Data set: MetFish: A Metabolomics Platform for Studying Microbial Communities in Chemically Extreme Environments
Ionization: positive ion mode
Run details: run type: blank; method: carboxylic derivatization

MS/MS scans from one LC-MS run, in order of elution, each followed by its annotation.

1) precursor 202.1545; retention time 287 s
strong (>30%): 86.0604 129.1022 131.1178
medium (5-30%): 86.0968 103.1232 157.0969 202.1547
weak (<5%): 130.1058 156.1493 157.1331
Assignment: Ion C9H20N3O2+, likely [M+H]+ of C9H19N3O2; structure open. Confidence 0.74.
Assigned peaks: 86.0604: C4H8NO+ (C5H12N2O lost); 86.0968: C5H12N+ (C4H8N2O2 lost); 103.1232: C5H15N2+ (C4H5NO2 lost); 129.1022: C6H13N2O+ (C3H7NO lost); 131.1178: C6H15N2O+ (C3H5NO lost); 157.0969: C7H13N2O2+ (C2H7N lost); 202.1547: C9H20N3O2+ (precursor)
Possible structures for C9H19N3O2 [M+H]+ (probability): N-[3-(dimethylamino)propyl]-N-(ethylcarbamoyl)formamide, CCNC(=O)N(C=O)CCCN(C)C: 0.25; not listed: 0.75

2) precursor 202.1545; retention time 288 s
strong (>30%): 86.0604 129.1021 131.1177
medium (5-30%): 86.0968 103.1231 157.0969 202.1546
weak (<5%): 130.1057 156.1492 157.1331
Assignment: Ion C9H20N3O2+, likely [M+H]+ of C9H19N3O2; structure open. Confidence 0.74.
Assigned peaks: 86.0604: C4H8NO+ (C5H12N2O lost); 86.0968: C5H12N+ (C4H8N2O2 lost); 103.1231: C5H15N2+ (C4H5NO2 lost); 129.1021: C6H13N2O+ (C3H7NO lost); 131.1177: C6H15N2O+ (C3H5NO lost); 157.0969: C7H13N2O2+ (C2H7N lost); 202.1546: C9H20N3O2+ (precursor)
Possible structures for C9H19N3O2 [M+H]+ (probability): N-[3-(dimethylamino)propyl]-N-(ethylcarbamoyl)formamide, CCNC(=O)N(C=O)CCCN(C)C: 0.25; not listed: 0.75

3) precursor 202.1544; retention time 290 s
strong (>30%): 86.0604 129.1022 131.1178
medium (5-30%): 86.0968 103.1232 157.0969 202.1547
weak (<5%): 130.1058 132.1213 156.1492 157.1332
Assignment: Ion C9H20N3O2+, likely [M+H]+ of C9H19N3O2; structure open. Confidence 0.74.
Assigned peaks: 86.0604: C4H8NO+ (C5H12N2O lost); 86.0968: C5H12N+ (C4H8N2O2 lost); 103.1232: C5H15N2+ (C4H5NO2 lost); 129.1022: C6H13N2O+ (C3H7NO lost); 131.1178: C6H15N2O+ (C3H5NO lost); 157.0969: C7H13N2O2+ (C2H7N lost); 202.1547: C9H20N3O2+ (precursor)
Possible structures for C9H19N3O2 [M+H]+ (probability): N-[3-(dimethylamino)propyl]-N-(ethylcarbamoyl)formamide, CCNC(=O)N(C=O)CCCN(C)C: 0.25; not listed: 0.75

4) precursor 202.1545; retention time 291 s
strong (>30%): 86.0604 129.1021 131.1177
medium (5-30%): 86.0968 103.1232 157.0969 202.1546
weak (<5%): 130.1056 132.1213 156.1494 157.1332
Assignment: Ion C9H20N3O2+, likely [M+H]+ of C9H19N3O2; structure open. Confidence 0.74.
Assigned peaks: 86.0604: C4H8NO+ (C5H12N2O lost); 86.0968: C5H12N+ (C4H8N2O2 lost); 103.1232: C5H15N2+ (C4H5NO2 lost); 129.1021: C6H13N2O+ (C3H7NO lost); 131.1177: C6H15N2O+ (C3H5NO lost); 157.0969: C7H13N2O2+ (C2H7N lost); 202.1546: C9H20N3O2+ (precursor)
Possible structures for C9H19N3O2 [M+H]+ (probability): N-[3-(dimethylamino)propyl]-N-(ethylcarbamoyl)formamide, CCNC(=O)N(C=O)CCCN(C)C: 0.25; not listed: 0.75

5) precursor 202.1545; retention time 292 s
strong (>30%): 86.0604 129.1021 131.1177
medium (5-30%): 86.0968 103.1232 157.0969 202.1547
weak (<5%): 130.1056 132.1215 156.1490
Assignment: Ion C9H20N3O2+, likely [M+H]+ of C9H19N3O2; structure open. Confidence 0.74.
Assigned peaks: 86.0604: C4H8NO+ (C5H12N2O lost); 86.0968: C5H12N+ (C4H8N2O2 lost); 103.1232: C5H15N2+ (C4H5NO2 lost); 129.1021: C6H13N2O+ (C3H7NO lost); 131.1177: C6H15N2O+ (C3H5NO lost); 157.0969: C7H13N2O2+ (C2H7N lost); 202.1547: C9H20N3O2+ (precursor)
Possible structures for C9H19N3O2 [M+H]+ (probability): N-[3-(dimethylamino)propyl]-N-(ethylcarbamoyl)formamide, CCNC(=O)N(C=O)CCCN(C)C: 0.25; not listed: 0.75

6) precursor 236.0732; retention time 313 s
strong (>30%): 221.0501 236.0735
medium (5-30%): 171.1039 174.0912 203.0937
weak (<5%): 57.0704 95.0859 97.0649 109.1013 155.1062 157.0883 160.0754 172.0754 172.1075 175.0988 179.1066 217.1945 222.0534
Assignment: The ion is C12H14NO2S+. Likely class: Naphthalenes. Confidence 1.00.
Assigned peaks: 57.0704: C4H9+ (C8H5NO2S lost); 95.0859: C7H11+ (C5H3NO2S lost); 97.0649: C6H9O+ (C6H5NOS lost); 160.0754: C10H10NO+ (C2H4OS lost); 171.1039: C12H13N+•; 172.0754: C11H10NO+ (CH4OS lost); 174.0912: C11H12NO+ (CH2OS lost); 203.0937: C12H13NO2+•; 221.0501: C11H11NO2S+•; 236.0735: C12H14NO2S+ (precursor)

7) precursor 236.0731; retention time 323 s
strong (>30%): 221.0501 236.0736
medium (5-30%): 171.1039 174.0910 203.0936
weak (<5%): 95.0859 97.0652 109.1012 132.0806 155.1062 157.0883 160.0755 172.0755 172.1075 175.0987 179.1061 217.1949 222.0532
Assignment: The ion is C12H14NO2S+. Likely class: Naphthalenes. Confidence 1.00.
Assigned peaks: 95.0859: C7H11+ (C5H3NO2S lost); 97.0652: C6H9O+ (C6H5NOS lost); 160.0755: C10H10NO+ (C2H4OS lost); 171.1039: C12H13N+•; 172.0755: C11H10NO+ (CH4OS lost); 174.0910: C11H12NO+ (CH2OS lost); 203.0936: C12H13NO2+•; 221.0501: C11H11NO2S+•; 236.0736: C12H14NO2S+ (precursor)

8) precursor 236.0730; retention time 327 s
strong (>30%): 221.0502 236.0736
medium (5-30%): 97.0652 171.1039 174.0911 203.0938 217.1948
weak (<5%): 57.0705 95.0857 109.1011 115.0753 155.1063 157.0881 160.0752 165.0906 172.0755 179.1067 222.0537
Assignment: The ion is C12H14NO2S+. Likely class: Naphthalenes. Confidence 1.00.
Assigned peaks: 57.0705: C4H9+ (C8H5NO2S lost); 95.0857: C7H11+ (C5H3NO2S lost); 97.0652: C6H9O+ (C6H5NOS lost); 115.0753: C6H11O2+ (C6H3NS lost); 157.0881: C11H11N+•; 160.0752: C10H10NO+ (C2H4OS lost); 165.0906: C10H13O2+ (C2HNS lost); 171.1039: C12H13N+•; 172.0755: C11H10NO+ (CH4OS lost); 174.0911: C11H12NO+ (CH2OS lost); 203.0938: C12H13NO2+•; 221.0502: C11H11NO2S+•; 236.0736: C12H14NO2S+ (precursor)

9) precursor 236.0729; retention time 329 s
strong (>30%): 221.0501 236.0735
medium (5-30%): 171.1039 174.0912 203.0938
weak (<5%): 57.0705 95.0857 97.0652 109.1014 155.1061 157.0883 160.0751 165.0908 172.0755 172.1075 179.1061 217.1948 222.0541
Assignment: The ion is C12H14NO2S+. Likely class: Naphthalenes. Confidence 1.00.
Assigned peaks: 57.0705: C4H9+ (C8H5NO2S lost); 95.0857: C7H11+ (C5H3NO2S lost); 97.0652: C6H9O+ (C6H5NOS lost); 157.0883: C11H11N+•; 160.0751: C10H10NO+ (C2H4OS lost); 165.0908: C10H13O2+ (C2HNS lost); 171.1039: C12H13N+•; 172.0755: C11H10NO+ (CH4OS lost); 174.0912: C11H12NO+ (CH2OS lost); 203.0938: C12H13NO2+•; 221.0501: C11H11NO2S+•; 236.0735: C12H14NO2S+ (precursor)

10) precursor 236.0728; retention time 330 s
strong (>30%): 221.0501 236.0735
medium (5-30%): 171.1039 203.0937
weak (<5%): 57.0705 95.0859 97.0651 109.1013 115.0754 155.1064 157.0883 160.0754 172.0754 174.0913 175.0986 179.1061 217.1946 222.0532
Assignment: The ion is C12H14NO2S+. Likely class: Naphthalenes. Confidence 1.00.
Assigned peaks: 57.0705: C4H9+ (C8H5NO2S lost); 95.0859: C7H11+ (C5H3NO2S lost); 97.0651: C6H9O+ (C6H5NOS lost); 115.0754: C6H11O2+ (C6H3NS lost); 157.0883: C11H11N+•; 160.0754: C10H10NO+ (C2H4OS lost); 171.1039: C12H13N+•; 172.0754: C11H10NO+ (CH4OS lost); 174.0913: C11H12NO+ (CH2OS lost); 203.0937: C12H13NO2+•; 221.0501: C11H11NO2S+•; 236.0735: C12H14NO2S+ (precursor)

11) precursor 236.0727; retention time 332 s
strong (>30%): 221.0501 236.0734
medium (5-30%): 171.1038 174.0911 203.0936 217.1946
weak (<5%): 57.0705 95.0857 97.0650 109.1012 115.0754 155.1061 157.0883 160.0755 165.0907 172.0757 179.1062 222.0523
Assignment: The ion is C12H14NO2S+. Likely class: Naphthalenes. Confidence 1.00.
Assigned peaks: 57.0705: C4H9+ (C8H5NO2S lost); 95.0857: C7H11+ (C5H3NO2S lost); 97.0650: C6H9O+ (C6H5NOS lost); 115.0754: C6H11O2+ (C6H3NS lost); 157.0883: C11H11N+•; 160.0755: C10H10NO+ (C2H4OS lost); 165.0907: C10H13O2+ (C2HNS lost); 171.1038: C12H13N+•; 172.0757: C11H10NO+ (CH4OS lost); 174.0911: C11H12NO+ (CH2OS lost); 203.0936: C12H13NO2+•; 221.0501: C11H11NO2S+•; 236.0734: C12H14NO2S+ (precursor)

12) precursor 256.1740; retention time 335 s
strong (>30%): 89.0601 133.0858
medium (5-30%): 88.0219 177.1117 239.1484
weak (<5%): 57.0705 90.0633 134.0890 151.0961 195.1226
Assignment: Best structure, with high confidence: pentaethylene glycol, OCCOCCOCCOCCOCCO (C10H22O6, [M+NH4]+). Likely class: Organooxygen compounds. Confidence 0.90.
Assigned peaks: 89.0601: C4H9O2+ (*CCOCCO); 133.0858: C6H13O3+ (*CCOCCOCCO); 151.0961: C6H15O4+ (*OCCOCCOCCO); 177.1117: C8H17O4+ (*CCOCCOCCOCCO); 239.1484: C10H23O6+ (NH3 lost)
Possible structures for C10H22O6 [M+NH4]+ (probability): pentaethylene glycol, OCCOCCOCCOCCOCCO: 0.90; not listed: 0.10

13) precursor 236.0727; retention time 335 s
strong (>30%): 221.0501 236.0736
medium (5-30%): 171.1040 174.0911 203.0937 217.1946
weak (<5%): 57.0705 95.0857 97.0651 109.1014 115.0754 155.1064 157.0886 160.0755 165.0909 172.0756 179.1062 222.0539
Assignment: The ion is C12H14NO2S+. Likely class: Naphthalenes. Confidence 0.99.
Assigned peaks: 57.0705: C4H9+ (C8H5NO2S lost); 95.0857: C7H11+ (C5H3NO2S lost); 97.0651: C6H9O+ (C6H5NOS lost); 115.0754: C6H11O2+ (C6H3NS lost); 160.0755: C10H10NO+ (C2H4OS lost); 165.0909: C10H13O2+ (C2HNS lost); 171.1040: C12H13N+•; 172.0756: C11H10NO+ (CH4OS lost); 174.0911: C11H12NO+ (CH2OS lost); 203.0937: C12H13NO2+•; 221.0501: C11H11NO2S+•; 236.0736: C12H14NO2S+ (precursor)

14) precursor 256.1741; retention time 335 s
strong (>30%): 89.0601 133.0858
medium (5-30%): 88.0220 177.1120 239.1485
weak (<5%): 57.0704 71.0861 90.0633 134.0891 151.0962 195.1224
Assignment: Best structure, with high confidence: pentaethylene glycol, OCCOCCOCCOCCOCCO (C10H22O6, [M+NH4]+). Likely class: Organooxygen compounds. Confidence 0.90.
Assigned peaks: 89.0601: C4H9O2+ (*CCOCCO); 133.0858: C6H13O3+ (*CCOCCOCCO); 151.0962: C6H15O4+ (*OCCOCCOCCO); 177.1120: C8H17O4+ (*CCOCCOCCOCCO); 239.1485: C10H23O6+ (NH3 lost)
Possible structures for C10H22O6 [M+NH4]+ (probability): pentaethylene glycol, OCCOCCOCCOCCOCCO: 0.90; not listed: 0.10

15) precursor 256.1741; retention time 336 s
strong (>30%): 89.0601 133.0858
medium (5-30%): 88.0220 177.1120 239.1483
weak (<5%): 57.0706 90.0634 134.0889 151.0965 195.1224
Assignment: [M+NH4]+ of C10H22O6. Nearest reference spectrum pentaethylene glycol, OCCOCCOCCOCCOCCO; the fit is partial, so an isomer is as likely.
Assigned peaks: 89.0601: C4H9O2+ (C6H17NO4 lost); 133.0858: C6H13O3+ (C4H13NO3 lost); 177.1120: C8H17O4+ (C2H9NO2 lost)

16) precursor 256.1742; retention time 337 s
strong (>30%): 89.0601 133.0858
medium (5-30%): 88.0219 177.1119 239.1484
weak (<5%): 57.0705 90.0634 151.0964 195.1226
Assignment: Best structure, with high confidence: pentaethylene glycol, OCCOCCOCCOCCOCCO (C10H22O6, [M+NH4]+). Likely class: Organooxygen compounds. Confidence 0.90.
Assigned peaks: 89.0601: C4H9O2+ (*CCOCCO); 133.0858: C6H13O3+ (*CCOCCOCCO); 151.0964: C6H15O4+ (*OCCOCCOCCO); 177.1119: C8H17O4+ (*CCOCCOCCOCCO); 195.1226: C8H19O5+ (*OCCOCCOCCOCCO); 239.1484: C10H23O6+ (NH3 lost)
Possible structures for C10H22O6 [M+NH4]+ (probability): pentaethylene glycol, OCCOCCOCCOCCOCCO: 0.90; not listed: 0.10

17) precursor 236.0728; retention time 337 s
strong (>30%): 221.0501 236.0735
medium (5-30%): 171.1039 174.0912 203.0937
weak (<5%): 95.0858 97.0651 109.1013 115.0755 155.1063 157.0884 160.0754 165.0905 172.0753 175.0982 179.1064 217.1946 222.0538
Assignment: The ion is C12H14NO2S+. Likely class: Naphthalenes. Confidence 1.00.
Assigned peaks: 95.0858: C7H11+ (C5H3NO2S lost); 97.0651: C6H9O+ (C6H5NOS lost); 115.0755: C6H11O2+ (C6H3NS lost); 157.0884: C11H11N+•; 160.0754: C10H10NO+ (C2H4OS lost); 165.0905: C10H13O2+ (C2HNS lost); 171.1039: C12H13N+•; 172.0753: C11H10NO+ (CH4OS lost); 174.0912: C11H12NO+ (CH2OS lost); 203.0937: C12H13NO2+•; 221.0501: C11H11NO2S+•; 236.0735: C12H14NO2S+ (precursor)

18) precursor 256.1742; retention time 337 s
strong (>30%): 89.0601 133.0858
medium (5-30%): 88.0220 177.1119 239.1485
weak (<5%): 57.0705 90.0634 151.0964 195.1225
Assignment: Best structure, with high confidence: pentaethylene glycol, OCCOCCOCCOCCOCCO (C10H22O6, [M+NH4]+). Likely class: Organooxygen compounds. Confidence 0.91.
Assigned peaks: 89.0601: C4H9O2+ (*CCOCCO); 133.0858: C6H13O3+ (*CCOCCOCCO); 151.0964: C6H15O4+ (*OCCOCCOCCO); 177.1119: C8H17O4+ (*CCOCCOCCOCCO); 195.1225: C8H19O5+ (*OCCOCCOCCOCCO); 239.1485: C10H23O6+ (NH3 lost)
Possible structures for C10H22O6 [M+NH4]+ (probability): pentaethylene glycol, OCCOCCOCCOCCOCCO: 0.91; not listed: 0.09

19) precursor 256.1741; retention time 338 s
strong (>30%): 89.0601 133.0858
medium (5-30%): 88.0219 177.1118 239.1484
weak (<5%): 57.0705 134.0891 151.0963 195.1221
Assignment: Best structure, with high confidence: pentaethylene glycol, OCCOCCOCCOCCOCCO (C10H22O6, [M+NH4]+). Likely class: Organooxygen compounds. Confidence 0.91.
Assigned peaks: 89.0601: C4H9O2+ (*CCOCCO); 133.0858: C6H13O3+ (*CCOCCOCCO); 151.0963: C6H15O4+ (*OCCOCCOCCO); 177.1118: C8H17O4+ (*CCOCCOCCOCCO); 195.1221: C8H19O5+ (*OCCOCCOCCOCCO); 239.1484: C10H23O6+ (NH3 lost)
Possible structures for C10H22O6 [M+NH4]+ (probability): pentaethylene glycol, OCCOCCOCCOCCOCCO: 0.91; not listed: 0.09

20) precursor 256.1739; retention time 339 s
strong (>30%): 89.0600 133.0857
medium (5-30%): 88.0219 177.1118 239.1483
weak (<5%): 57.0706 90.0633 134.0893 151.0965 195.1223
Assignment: [M+NH4]+ of C10H22O6. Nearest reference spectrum pentaethylene glycol, OCCOCCOCCOCCOCCO; the fit is partial, so an isomer is as likely.
Assigned peaks: 89.0600: C4H9O2+ (C6H17NO4 lost); 133.0857: C6H13O3+ (C4H13NO3 lost); 177.1118: C8H17O4+ (C2H9NO2 lost)

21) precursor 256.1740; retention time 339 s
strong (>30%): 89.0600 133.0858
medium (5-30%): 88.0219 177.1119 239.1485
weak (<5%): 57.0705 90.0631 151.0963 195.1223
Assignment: Best structure, with high confidence: pentaethylene glycol, OCCOCCOCCOCCOCCO (C10H22O6, [M+NH4]+). Likely class: Organooxygen compounds. Confidence 0.90.
Assigned peaks: 89.0600: C4H9O2+ (*CCOCCO); 133.0858: C6H13O3+ (*CCOCCOCCO); 151.0963: C6H15O4+ (*OCCOCCOCCO); 177.1119: C8H17O4+ (*CCOCCOCCOCCO); 239.1485: C10H23O6+ (NH3 lost)
Possible structures for C10H22O6 [M+NH4]+ (probability): pentaethylene glycol, OCCOCCOCCOCCOCCO: 0.90; not listed: 0.10

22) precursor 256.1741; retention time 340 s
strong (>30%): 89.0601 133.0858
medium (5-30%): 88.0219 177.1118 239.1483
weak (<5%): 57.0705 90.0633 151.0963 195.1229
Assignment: C10H22O6, [M+NH4]+: pentaethylene glycol or an isomer (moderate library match). OCCOCCOCCOCCOCCO.
Assigned peaks: 89.0601: C4H9O2+ (C6H17NO4 lost); 133.0858: C6H13O3+ (C4H13NO3 lost); 177.1118: C8H17O4+ (C2H9NO2 lost)

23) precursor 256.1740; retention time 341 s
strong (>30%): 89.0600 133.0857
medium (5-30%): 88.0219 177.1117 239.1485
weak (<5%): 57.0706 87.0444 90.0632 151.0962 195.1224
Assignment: Best structure, with high confidence: pentaethylene glycol, OCCOCCOCCOCCOCCO (C10H22O6, [M+NH4]+). Likely class: Organooxygen compounds. Confidence 0.91.
Assigned peaks: 89.0600: C4H9O2+ (*CCOCCO); 133.0857: C6H13O3+ (*CCOCCOCCO); 177.1117: C8H17O4+ (*CCOCCOCCOCCO); 239.1485: C10H23O6+ (NH3 lost)
Possible structures for C10H22O6 [M+NH4]+ (probability): pentaethylene glycol, OCCOCCOCCOCCOCCO: 0.91; not listed: 0.09

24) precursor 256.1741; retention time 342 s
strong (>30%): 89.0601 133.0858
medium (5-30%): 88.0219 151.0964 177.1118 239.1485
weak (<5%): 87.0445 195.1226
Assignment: Best structure, with high confidence: pentaethylene glycol, OCCOCCOCCOCCOCCO (C10H22O6, [M+NH4]+). Likely class: Organooxygen compounds. Confidence 0.91.
Assigned peaks: 89.0601: C4H9O2+ (*CCOCCO); 133.0858: C6H13O3+ (*CCOCCOCCO); 151.0964: C6H15O4+ (*OCCOCCOCCO); 177.1118: C8H17O4+ (*CCOCCOCCOCCO); 195.1226: C8H19O5+ (*OCCOCCOCCOCCO); 239.1485: C10H23O6+ (NH3 lost)
Possible structures for C10H22O6 [M+NH4]+ (probability): pentaethylene glycol, OCCOCCOCCOCCOCCO: 0.91; not listed: 0.09

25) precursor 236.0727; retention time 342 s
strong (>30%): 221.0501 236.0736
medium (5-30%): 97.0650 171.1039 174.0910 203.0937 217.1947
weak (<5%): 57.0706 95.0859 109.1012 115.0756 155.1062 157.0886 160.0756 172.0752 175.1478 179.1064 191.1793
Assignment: Ion C12H14NO2S+, likely [M+H]+ of C12H13NO2S; structure open. Likely class: Naphthalenes. Confidence 0.94.
Assigned peaks: 57.0706: C4H9+ (C8H5NO2S lost); 95.0859: C7H11+ (C5H3NO2S lost); 97.0650: C6H9O+ (C6H5NOS lost); 115.0756: C6H11O2+ (C6H3NS lost); 160.0756: C10H10NO+ (C2H4OS lost); 171.1039: C12H13N+•; 172.0752: C11H10NO+ (CH4OS lost); 174.0910: C11H12NO+ (CH2OS lost); 203.0937: C12H13NO2+•; 221.0501: C11H11NO2S+•; 236.0736: C12H14NO2S+ (precursor)
Possible structures for C12H13NO2S [M+H]+ (probability): 5-(dimethylamino)naphthalene-1-sulfinic acid, CN(C)c1cccc2c(S(=O)O)cccc12: 0.53; not listed: 0.47

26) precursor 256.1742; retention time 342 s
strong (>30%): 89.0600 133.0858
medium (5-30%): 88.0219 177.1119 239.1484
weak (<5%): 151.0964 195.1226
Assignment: Best structure, with high confidence: pentaethylene glycol, OCCOCCOCCOCCOCCO (C10H22O6, [M+NH4]+). Likely class: Organooxygen compounds. Confidence 0.91.
Assigned peaks: 89.0600: C4H9O2+ (*CCOCCO); 133.0858: C6H13O3+ (*CCOCCOCCO); 151.0964: C6H15O4+ (*OCCOCCOCCO); 177.1119: C8H17O4+ (*CCOCCOCCOCCO); 195.1226: C8H19O5+ (*OCCOCCOCCOCCO); 239.1484: C10H23O6+ (NH3 lost)
Possible structures for C10H22O6 [M+NH4]+ (probability): pentaethylene glycol, OCCOCCOCCOCCOCCO: 0.91; not listed: 0.09

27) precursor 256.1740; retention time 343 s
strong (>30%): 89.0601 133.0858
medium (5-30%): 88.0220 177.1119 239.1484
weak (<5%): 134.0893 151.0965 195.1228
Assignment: Best structure, with high confidence: pentaethylene glycol, OCCOCCOCCOCCOCCO (C10H22O6, [M+NH4]+). Likely class: Organooxygen compounds. Confidence 0.91.
Assigned peaks: 89.0601: C4H9O2+ (*CCOCCO); 133.0858: C6H13O3+ (*CCOCCOCCO); 151.0965: C6H15O4+ (*OCCOCCOCCO); 177.1119: C8H17O4+ (*CCOCCOCCOCCO); 239.1484: C10H23O6+ (NH3 lost)
Possible structures for C10H22O6 [M+NH4]+ (probability): pentaethylene glycol, OCCOCCOCCOCCOCCO: 0.91; not listed: 0.09

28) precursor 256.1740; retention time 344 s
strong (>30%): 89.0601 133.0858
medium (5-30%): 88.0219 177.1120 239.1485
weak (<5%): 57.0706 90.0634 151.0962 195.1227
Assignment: Best structure, with high confidence: pentaethylene glycol, OCCOCCOCCOCCOCCO (C10H22O6, [M+NH4]+). Likely class: Organooxygen compounds. Confidence 0.91.
Assigned peaks: 89.0601: C4H9O2+ (*CCOCCO); 133.0858: C6H13O3+ (*CCOCCOCCO); 151.0962: C6H15O4+ (*OCCOCCOCCO); 177.1120: C8H17O4+ (*CCOCCOCCOCCO); 239.1485: C10H23O6+ (NH3 lost)
Possible structures for C10H22O6 [M+NH4]+ (probability): pentaethylene glycol, OCCOCCOCCOCCOCCO: 0.91; not listed: 0.09

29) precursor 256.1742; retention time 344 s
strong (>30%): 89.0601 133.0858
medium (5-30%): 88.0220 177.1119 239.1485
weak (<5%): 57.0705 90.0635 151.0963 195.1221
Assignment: Best structure, with high confidence: pentaethylene glycol, OCCOCCOCCOCCOCCO (C10H22O6, [M+NH4]+). Likely class: Organooxygen compounds. Confidence 0.90.
Assigned peaks: 89.0601: C4H9O2+ (*CCOCCO); 133.0858: C6H13O3+ (*CCOCCOCCO); 151.0963: C6H15O4+ (*OCCOCCOCCO); 177.1119: C8H17O4+ (*CCOCCOCCOCCO); 239.1485: C10H23O6+ (NH3 lost)
Possible structures for C10H22O6 [M+NH4]+ (probability): pentaethylene glycol, OCCOCCOCCOCCOCCO: 0.90; not listed: 0.10
